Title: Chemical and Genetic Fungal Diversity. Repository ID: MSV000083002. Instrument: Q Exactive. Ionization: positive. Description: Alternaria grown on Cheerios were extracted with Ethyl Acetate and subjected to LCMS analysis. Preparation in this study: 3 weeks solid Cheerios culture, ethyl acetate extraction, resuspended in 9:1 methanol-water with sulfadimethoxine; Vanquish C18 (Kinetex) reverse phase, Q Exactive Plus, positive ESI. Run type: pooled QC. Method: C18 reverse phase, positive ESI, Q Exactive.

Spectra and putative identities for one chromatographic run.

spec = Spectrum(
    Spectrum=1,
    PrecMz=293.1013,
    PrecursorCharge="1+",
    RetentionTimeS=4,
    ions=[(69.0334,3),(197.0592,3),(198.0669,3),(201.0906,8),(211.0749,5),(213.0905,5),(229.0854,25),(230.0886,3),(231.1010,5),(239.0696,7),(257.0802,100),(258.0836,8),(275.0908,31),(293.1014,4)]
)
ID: Neutral formula C15H16O6 ([M+H]+); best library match Altenuene, SMILES COc1cc(O)c2c(c1)C1=CC(O)C(O)CC1(C)OC2=O. (Organoheterocyclic compounds / Benzopyrans).
Peak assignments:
m/z 293.1014 C15H17O6+ precursor
m/z 275.0908 C15H15O5+ (H2O lost)
m/z 257.0802 C15H13O4+ (2 H2O lost)
m/z 239.0696 C15H11O3+ (3 H2O lost)
m/z 231.1010 C14H15O3+ (CH2O3 lost)
m/z 229.0854 C14H13O3+ (CH2O2 + H2O lost)
m/z 213.0905 C14H13O2+ (CH4O4 lost)
m/z 211.0749 C14H11O2+ (CH6O4 lost)
m/z 201.0906 C13H13O2+ (C2H4O4 lost)
m/z 197.0592 C13H9O2+ (C2H8O4 lost)
m/z 69.0334 C4H5O+

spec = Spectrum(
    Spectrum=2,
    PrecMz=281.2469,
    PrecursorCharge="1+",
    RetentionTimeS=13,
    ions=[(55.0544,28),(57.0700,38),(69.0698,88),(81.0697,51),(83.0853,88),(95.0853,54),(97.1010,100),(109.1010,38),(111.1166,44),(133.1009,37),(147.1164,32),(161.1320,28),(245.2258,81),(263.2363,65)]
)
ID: The ion is C18H33O2+. Likely class: Fatty Acyls. Estimated probability 1.00.
Peak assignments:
m/z 263.2363 C18H31O+ (H2O lost)
m/z 245.2258 C18H29+ (2 H2O lost)
m/z 147.1164 C11H15+
m/z 133.1009 C10H13+
m/z 111.1166 C8H15+
m/z 109.1010 C8H13+
m/z 97.1010 C7H13+
m/z 95.0853 C7H11+
m/z 83.0853 C6H11+
m/z 81.0697 C6H9+
m/z 69.0698 C5H9+
m/z 57.0700 C4H9+
m/z 55.0544 C4H7+

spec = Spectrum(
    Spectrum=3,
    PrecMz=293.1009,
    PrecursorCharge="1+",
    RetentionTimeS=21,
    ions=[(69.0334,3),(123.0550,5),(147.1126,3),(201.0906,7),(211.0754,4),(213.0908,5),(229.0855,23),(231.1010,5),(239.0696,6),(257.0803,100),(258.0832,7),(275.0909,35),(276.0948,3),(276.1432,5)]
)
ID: Formula C15H16O6, ion [M+H]+. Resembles Altenuene (COc1cc(O)c2c(c1)C1=CC(O)C(O)CC1(C)OC2=O) but not peak for peak; possibly an isomer. Class: Organoheterocyclic compounds > Benzopyrans.
Peak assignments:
m/z 275.0909 C15H15O5+ (H2O lost)
m/z 257.0803 C15H13O4+ (2 H2O lost)
m/z 239.0696 C15H11O3+ (3 H2O lost)
m/z 231.1010 C14H15O3+ (CH2O3 lost)
m/z 229.0855 C14H13O3+ (CH2O2 + H2O lost)
m/z 213.0908 C14H13O2+ (CH4O4 lost)
m/z 211.0754 C14H11O2+ (CH6O4 lost)
m/z 201.0906 C13H13O2+ (C2H4O4 lost)
m/z 69.0334 C4H5O+

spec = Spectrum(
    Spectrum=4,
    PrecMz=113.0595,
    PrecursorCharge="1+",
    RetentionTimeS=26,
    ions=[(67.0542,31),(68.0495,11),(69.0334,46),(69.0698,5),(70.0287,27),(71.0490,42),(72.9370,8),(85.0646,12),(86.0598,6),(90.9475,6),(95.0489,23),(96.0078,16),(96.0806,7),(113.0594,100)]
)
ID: The ion is C6H9O2+. Estimated probability 1.00.
Peak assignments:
m/z 113.0594 C6H9O2+ precursor
m/z 95.0489 C6H7O+ (H2O lost)
m/z 85.0646 C5H9O+ (CO lost)
m/z 71.0490 C4H7O+ (C2H2O lost)
m/z 69.0698 C5H9+ (CO2 lost)
m/z 69.0334 C4H5O+ (C2H4O lost)
m/z 67.0542 C5H7+ (CH2O2 lost)
Chance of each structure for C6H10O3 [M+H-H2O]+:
(Hydroxyethyl)methacrylate, C=C(C)C(=O)OCCO: 14%
not listed: 86%

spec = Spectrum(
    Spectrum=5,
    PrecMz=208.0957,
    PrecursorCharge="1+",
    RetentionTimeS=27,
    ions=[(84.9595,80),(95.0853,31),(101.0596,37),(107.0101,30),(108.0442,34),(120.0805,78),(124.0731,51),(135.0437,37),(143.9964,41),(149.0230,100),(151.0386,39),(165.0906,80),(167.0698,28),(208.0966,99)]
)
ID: The ion is C11H14NO3+. Estimated probability 0.92.
Peak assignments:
m/z 208.0966 C11H14NO3+ precursor
m/z 167.0698 C9H11O3+ (C2H3N lost)
m/z 165.0906 C10H13O2+ (HNCO lost)
m/z 151.0386 C8H7O3+ (C3H7N lost)
m/z 149.0230 C8H5O3+ (C3H9N lost)
m/z 135.0437 C8H7O2+ (C3H7NO lost)
m/z 120.0805 C8H10N+ (C3H4O3 lost)
m/z 108.0442 C6H6NO+
m/z 101.0596 C5H9O2+
m/z 95.0853 C7H11+

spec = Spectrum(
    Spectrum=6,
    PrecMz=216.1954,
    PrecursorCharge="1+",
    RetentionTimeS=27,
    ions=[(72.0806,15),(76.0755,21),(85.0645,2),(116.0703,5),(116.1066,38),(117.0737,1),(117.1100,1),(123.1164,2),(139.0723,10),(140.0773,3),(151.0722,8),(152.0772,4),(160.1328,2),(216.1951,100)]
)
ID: Ion C12H26NO2+, likely [M+H]+ of C12H25NO2; structure open. Estimated probability 0.93.
Peak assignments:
m/z 216.1951 C12H26NO2+ precursor
m/z 123.1164 C9H15+ (C3H11NO2 lost)
m/z 116.1066 C6H14NO+
m/z 116.0703 C5H10NO2+
m/z 85.0645 C5H9O+
m/z 76.0755 C3H10NO+
m/z 72.0806 C4H10N+
Chance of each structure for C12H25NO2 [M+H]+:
1-(2-hydroxypropyl)-2,2,6,6-tetramethylpiperidin-4-ol, CC(O)CN1C(C)(C)CC(O)CC1(C)C: 30%
1-(3-hydroxypropyl)-2,2,6,6-tetramethylpiperidin-4-ol, CC1(C)CC(O)CC(C)(C)N1CCCO (in silico): 8%
1-(2-methoxyethyl)-2,2,6,6-tetramethylpiperidin-4-ol, COCCN1C(C)(C)CC(O)CC1(C)C: 4%
not listed: 58%

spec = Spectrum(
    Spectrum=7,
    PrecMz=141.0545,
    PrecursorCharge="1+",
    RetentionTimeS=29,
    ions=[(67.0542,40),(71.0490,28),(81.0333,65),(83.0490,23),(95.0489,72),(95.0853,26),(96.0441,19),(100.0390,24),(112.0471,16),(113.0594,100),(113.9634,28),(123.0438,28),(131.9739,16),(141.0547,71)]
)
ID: The ion is C7H9O3+. Estimated probability 0.99.
Peak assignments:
m/z 141.0547 C7H9O3+ precursor
m/z 123.0438 C7H7O2+ (H2O lost)
m/z 113.0594 C6H9O2+ (CO lost)
m/z 95.0489 C6H7O+ (CH2O2 lost)
m/z 83.0490 C5H7O+ (C2H2O2 lost)
m/z 81.0333 C5H5O+ (C2H4O2 lost)
m/z 71.0490 C4H7O+ (C3H2O2 lost)
m/z 67.0542 C5H7+ (C2H2O3 lost)

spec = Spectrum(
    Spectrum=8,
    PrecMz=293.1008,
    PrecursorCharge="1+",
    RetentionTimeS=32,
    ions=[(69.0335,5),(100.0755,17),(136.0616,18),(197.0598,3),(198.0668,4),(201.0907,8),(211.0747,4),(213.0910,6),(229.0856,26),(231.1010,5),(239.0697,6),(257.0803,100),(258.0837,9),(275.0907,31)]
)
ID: [M+H]+ of C15H16O6: Altenuene, COc1cc(O)c2c(c1)C1=CC(O)C(O)CC1(C)OC2=O. Estimated probability 0.91.
Peak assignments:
m/z 275.0907 C15H15O5+ (H2O lost)
m/z 257.0803 C15H13O4+ (2 H2O lost)
m/z 239.0697 C15H11O3+ (3 H2O lost)
m/z 231.1010 C14H15O3+ (CH2O3 lost)
m/z 229.0856 C14H13O3+ (CH2O2 + H2O lost)
m/z 213.0910 C14H13O2+ (CH4O4 lost)
m/z 211.0747 C14H11O2+ (CH6O4 lost)
m/z 201.0907 C13H13O2+ (C2H4O4 lost)
m/z 69.0335 C4H5O+
Chance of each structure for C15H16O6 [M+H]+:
Altenuene, COc1cc(O)c2c(c1)C1=CC(O)C(O)CC1(C)OC2=O: 91%
not listed: 9%

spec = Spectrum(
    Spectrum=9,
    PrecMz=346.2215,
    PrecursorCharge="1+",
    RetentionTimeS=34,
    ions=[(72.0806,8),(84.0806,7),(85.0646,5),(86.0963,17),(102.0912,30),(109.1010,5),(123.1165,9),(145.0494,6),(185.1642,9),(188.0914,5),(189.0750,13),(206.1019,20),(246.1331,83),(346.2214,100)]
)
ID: Ion C17H32NO6+, likely [M+H]+ of C17H31NO6; structure open. Estimated probability 0.96.
Peak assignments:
m/z 346.2214 C17H32NO6+ precursor
m/z 246.1331 C11H20NO5+
m/z 206.1019 C8H16NO5+
m/z 189.0750 C8H13O5+
m/z 188.0914 C8H14NO4+
m/z 145.0494 C6H9O4+
m/z 123.1165 C9H15+
m/z 109.1010 C8H13+
m/z 102.0912 C5H12NO+
m/z 86.0963 C5H12N+
m/z 85.0646 C5H9O+
m/z 84.0806 C5H10N+
m/z 72.0806 C4H10N+
Chance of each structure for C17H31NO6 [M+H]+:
CC1(C)CC(O)CC(C)(C)N1CCOC(=O)CCC(=O)OCCO (in silico): 16%
COC(=O)CC(OCCN1C(C)(C)CC(O)CC1(C)C)C(=O)OC: 3%
not listed: 81%

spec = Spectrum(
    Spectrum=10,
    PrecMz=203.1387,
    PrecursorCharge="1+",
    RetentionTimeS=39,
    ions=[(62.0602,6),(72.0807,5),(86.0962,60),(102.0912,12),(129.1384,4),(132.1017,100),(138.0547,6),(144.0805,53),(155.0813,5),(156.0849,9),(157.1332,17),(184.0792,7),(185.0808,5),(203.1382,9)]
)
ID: Ion C9H19N2O3+, likely [M+H]+ of C9H18N2O3; structure open. Estimated probability 0.93.
Peak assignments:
m/z 203.1382 C9H19N2O3+ precursor
m/z 157.1332 C8H17N2O+ (CH2O2 lost)
m/z 155.0813 C7H11N2O2+ (C2H8O lost)
m/z 132.1017 C6H14NO2+ (C3H5NO lost)
m/z 129.1384 C7H17N2+ (C2H2O3 lost)
m/z 102.0912 C5H12NO+
m/z 86.0962 C5H12N+
m/z 72.0807 C4H10N+
m/z 62.0602 C2H8NO+
Chance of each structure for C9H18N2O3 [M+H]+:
Ala-Leu, CC(C)CC(NC(=O)C(C)N)C(=O)O: 35%
Ala-Ile, CCC(C)C(NC(=O)C(C)N)C(=O)O: 25%
not listed: 40%

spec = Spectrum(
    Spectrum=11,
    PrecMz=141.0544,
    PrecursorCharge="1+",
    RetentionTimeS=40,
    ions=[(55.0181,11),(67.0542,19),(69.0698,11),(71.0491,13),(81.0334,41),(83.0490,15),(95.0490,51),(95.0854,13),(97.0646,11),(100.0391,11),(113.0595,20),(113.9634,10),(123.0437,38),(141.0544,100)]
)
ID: The ion is best explained as C7H9O3+.
Peak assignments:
m/z 141.0544 C7H9O3+ precursor
m/z 123.0437 C7H7O2+ (H2O lost)
m/z 113.0595 C6H9O2+ (CO lost)
m/z 97.0646 C6H9O+ (CO2 lost)
m/z 95.0490 C6H7O+ (CH2O2 lost)
m/z 83.0490 C5H7O+ (C2H2O2 lost)
m/z 81.0334 C5H5O+ (C2H4O2 lost)
m/z 71.0491 C4H7O+ (C3H2O2 lost)
m/z 69.0698 C5H9+ (C2O3 lost)
m/z 67.0542 C5H7+ (C2H2O3 lost)
m/z 55.0181 C3H3O+ (C4H6O2 lost)

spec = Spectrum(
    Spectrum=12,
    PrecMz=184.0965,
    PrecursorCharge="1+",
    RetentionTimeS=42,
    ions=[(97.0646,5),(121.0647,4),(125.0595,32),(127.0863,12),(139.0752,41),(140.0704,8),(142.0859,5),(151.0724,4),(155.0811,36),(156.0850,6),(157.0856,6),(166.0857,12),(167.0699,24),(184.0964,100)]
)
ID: The ion is C9H14NO3+. Estimated probability 0.99.
Peak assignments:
m/z 184.0964 C9H14NO3+ precursor
m/z 167.0699 C9H11O3+ (NH3 lost)
m/z 166.0857 C9H12NO2+ (H2O lost)
m/z 142.0859 C7H12NO2+ (C2H2O lost)
m/z 140.0704 C7H10NO2+ (C2H4O lost)
m/z 139.0752 C8H11O2+ (CH3NO lost)
m/z 125.0595 C7H9O2+ (C2H5NO lost)
m/z 121.0647 C8H9O+ (CH5NO2 lost)
m/z 97.0646 C6H9O+ (C3H5NO2 lost)

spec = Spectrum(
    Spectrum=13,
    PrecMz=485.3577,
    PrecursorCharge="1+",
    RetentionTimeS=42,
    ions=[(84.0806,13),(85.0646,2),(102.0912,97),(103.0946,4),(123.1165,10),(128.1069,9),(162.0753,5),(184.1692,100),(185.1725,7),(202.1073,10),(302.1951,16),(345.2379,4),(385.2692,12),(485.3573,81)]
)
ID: Ion C26H49N2O6+, likely [M+H]+ of C26H48N2O6; structure open. Estimated probability 0.98.
Peak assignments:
m/z 485.3573 C26H49N2O6+ precursor
m/z 385.2692 C20H37N2O5+
m/z 302.1951 C15H28NO5+
m/z 202.1073 C9H16NO4+
m/z 184.1692 C11H22NO+
m/z 162.0753 C6H12NO4+
m/z 128.1069 C7H14NO+
m/z 123.1165 C9H15+
m/z 102.0912 C5H12NO+
m/z 84.0806 C5H10N+
Chance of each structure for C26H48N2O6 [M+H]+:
CC1(C)CC(OC(=O)CCC(=O)OC2CC(C)(C)N(CCO)C(C)(C)C2)CC(C)(C)N1CCO: 49%
CCON1C(C)(C)CC(OC(=O)CCC(=O)OC2CC(C)(C)N(OCC)C(C)(C)C2)CC1(C)C: 5%
not listed: 46%

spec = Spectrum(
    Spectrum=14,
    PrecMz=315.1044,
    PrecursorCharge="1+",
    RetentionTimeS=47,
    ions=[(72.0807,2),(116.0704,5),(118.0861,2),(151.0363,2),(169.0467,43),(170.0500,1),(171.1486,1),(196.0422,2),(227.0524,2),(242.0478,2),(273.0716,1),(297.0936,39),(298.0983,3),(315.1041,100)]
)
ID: The ion is C12H20NaO8+. Estimated probability 0.96.
Peak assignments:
m/z 315.1041 C12H20NaO8+ precursor
m/z 297.0936 C12H18NaO7+ (H2O lost)
m/z 169.0467 C6H10NaO4+
m/z 151.0363 C6H8NaO3+

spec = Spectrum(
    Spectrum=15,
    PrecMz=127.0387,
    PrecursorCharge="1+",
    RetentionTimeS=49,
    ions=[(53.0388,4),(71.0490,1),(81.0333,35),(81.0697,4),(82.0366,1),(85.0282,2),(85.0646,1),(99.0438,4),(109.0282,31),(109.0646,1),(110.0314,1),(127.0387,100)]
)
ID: The ion is C6H7O3+. Estimated probability 1.00.
Peak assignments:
m/z 127.0387 C6H7O3+ precursor
m/z 109.0282 C6H5O2+ (H2O lost)
m/z 99.0438 C5H7O2+ (CO lost)
m/z 85.0282 C4H5O2+ (C2H2O lost)
m/z 81.0333 C5H5O+ (CH2O2 lost)
m/z 53.0388 C4H5+ (C2H2O3 lost)

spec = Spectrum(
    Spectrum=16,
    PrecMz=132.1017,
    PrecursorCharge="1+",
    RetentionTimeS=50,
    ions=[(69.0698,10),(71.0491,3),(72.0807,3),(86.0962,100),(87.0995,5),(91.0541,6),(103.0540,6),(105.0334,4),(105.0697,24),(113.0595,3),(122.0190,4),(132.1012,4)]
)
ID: Ion C6H14NO2+, likely [M+H]+ of C6H13NO2; structure open. Likely class: Carboxylic acids and derivatives. Estimated probability 0.99.
Peak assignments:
m/z 132.1012 C6H14NO2+ precursor
m/z 86.0962 C5H12N+ (CH2O2 lost)
m/z 69.0698 C5H9+ (CH5NO2 lost)
Chance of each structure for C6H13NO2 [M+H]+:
Leucine, CC(C)CC(N)C(=O)O: 15%
Isoleucine, CCC(C)C(N)C(=O)O: 4%
Norleucine, CCCCC(N)C(=O)O: 4%
not listed: 77%

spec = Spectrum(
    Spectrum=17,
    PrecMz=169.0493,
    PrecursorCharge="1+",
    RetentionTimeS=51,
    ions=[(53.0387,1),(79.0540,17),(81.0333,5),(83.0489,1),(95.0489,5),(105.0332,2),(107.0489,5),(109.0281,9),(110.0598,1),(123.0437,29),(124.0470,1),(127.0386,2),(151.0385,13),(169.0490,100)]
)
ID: The ion is C8H9O4+. Estimated probability 1.00.
Peak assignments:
m/z 169.0490 C8H9O4+ precursor
m/z 151.0385 C8H7O3+ (H2O lost)
m/z 127.0386 C6H7O3+ (C2H2O lost)
m/z 123.0437 C7H7O2+ (CH2O2 lost)
m/z 109.0281 C6H5O2+ (C2H4O2 lost)
m/z 107.0489 C7H7O+ (CH2O3 lost)
m/z 105.0332 C7H5O+ (CH2O2 + H2O lost)
m/z 95.0489 C6H7O+ (C2H2O3 lost)
m/z 81.0333 C5H5O+ (C3H4O3 lost)
m/z 79.0540 C6H7+ (C2H2O4 lost)

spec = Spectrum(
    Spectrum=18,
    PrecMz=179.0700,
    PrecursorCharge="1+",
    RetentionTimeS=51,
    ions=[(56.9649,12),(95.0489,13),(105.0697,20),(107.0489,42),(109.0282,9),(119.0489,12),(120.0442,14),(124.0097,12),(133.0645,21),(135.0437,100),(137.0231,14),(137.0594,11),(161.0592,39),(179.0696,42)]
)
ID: The ion is C10H11O3+. Estimated probability 1.00.
Peak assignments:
m/z 179.0696 C10H11O3+ precursor
m/z 161.0592 C10H9O2+ (H2O lost)
m/z 137.0594 C8H9O2+ (C2H2O lost)
m/z 137.0231 C7H5O3+ (C3H6 lost)
m/z 135.0437 C8H7O2+ (C2H4O lost)
m/z 133.0645 C9H9O+ (CH2O2 lost)
m/z 119.0489 C8H7O+ (C2H4O2 lost)
m/z 109.0282 C6H5O2+ (C4H6O lost)
m/z 107.0489 C7H7O+ (C3H4O2 lost)
m/z 105.0697 C8H9+ (C2H2O3 lost)
m/z 95.0489 C6H7O+ (C4H4O2 lost)

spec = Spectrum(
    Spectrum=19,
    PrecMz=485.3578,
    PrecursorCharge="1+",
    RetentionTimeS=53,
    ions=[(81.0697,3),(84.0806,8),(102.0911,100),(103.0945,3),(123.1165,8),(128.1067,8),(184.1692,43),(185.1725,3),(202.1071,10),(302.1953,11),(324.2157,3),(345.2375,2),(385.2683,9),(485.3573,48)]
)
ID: Ion C26H49N2O6+, likely [M+H]+ of C26H48N2O6; structure open. Likely class: Piperidines. Estimated probability 0.98.
Peak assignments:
m/z 485.3573 C26H49N2O6+ precursor
m/z 385.2683 C20H37N2O5+
m/z 302.1953 C15H28NO5+
m/z 202.1071 C9H16NO4+
m/z 184.1692 C11H22NO+
m/z 128.1067 C7H14NO+
m/z 123.1165 C9H15+
m/z 102.0911 C5H12NO+
m/z 84.0806 C5H10N+
Chance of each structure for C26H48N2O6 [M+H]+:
CC1(C)CC(OC(=O)CCC(=O)OC2CC(C)(C)N(CCO)C(C)(C)C2)CC(C)(C)N1CCO: 49%
CCON1C(C)(C)CC(OC(=O)CCC(=O)OC2CC(C)(C)N(OCC)C(C)(C)C2)CC1(C)C: 5%
not listed: 46%

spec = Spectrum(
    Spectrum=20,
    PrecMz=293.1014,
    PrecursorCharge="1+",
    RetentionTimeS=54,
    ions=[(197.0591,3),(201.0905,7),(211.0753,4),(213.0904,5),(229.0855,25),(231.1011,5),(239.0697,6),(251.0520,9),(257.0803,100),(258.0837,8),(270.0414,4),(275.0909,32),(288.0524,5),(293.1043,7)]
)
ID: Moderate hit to Altenuene, COc1cc(O)c2c(c1)C1=CC(O)C(O)CC1(C)OC2=O; C15H16O6 as [M+H]+. The formula is firmer than the structure. Class: Organoheterocyclic compounds / Benzopyrans.
Peak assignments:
m/z 293.1043 C15H17O6+ precursor
m/z 275.0909 C15H15O5+ (H2O lost)
m/z 257.0803 C15H13O4+ (2 H2O lost)
m/z 239.0697 C15H11O3+ (3 H2O lost)
m/z 231.1011 C14H15O3+ (CH2O3 lost)
m/z 229.0855 C14H13O3+ (CH2O2 + H2O lost)
m/z 213.0904 C14H13O2+ (CH4O4 lost)
m/z 211.0753 C14H11O2+ (CH6O4 lost)
m/z 201.0905 C13H13O2+ (C2H4O4 lost)
m/z 197.0591 C13H9O2+ (C2H8O4 lost)
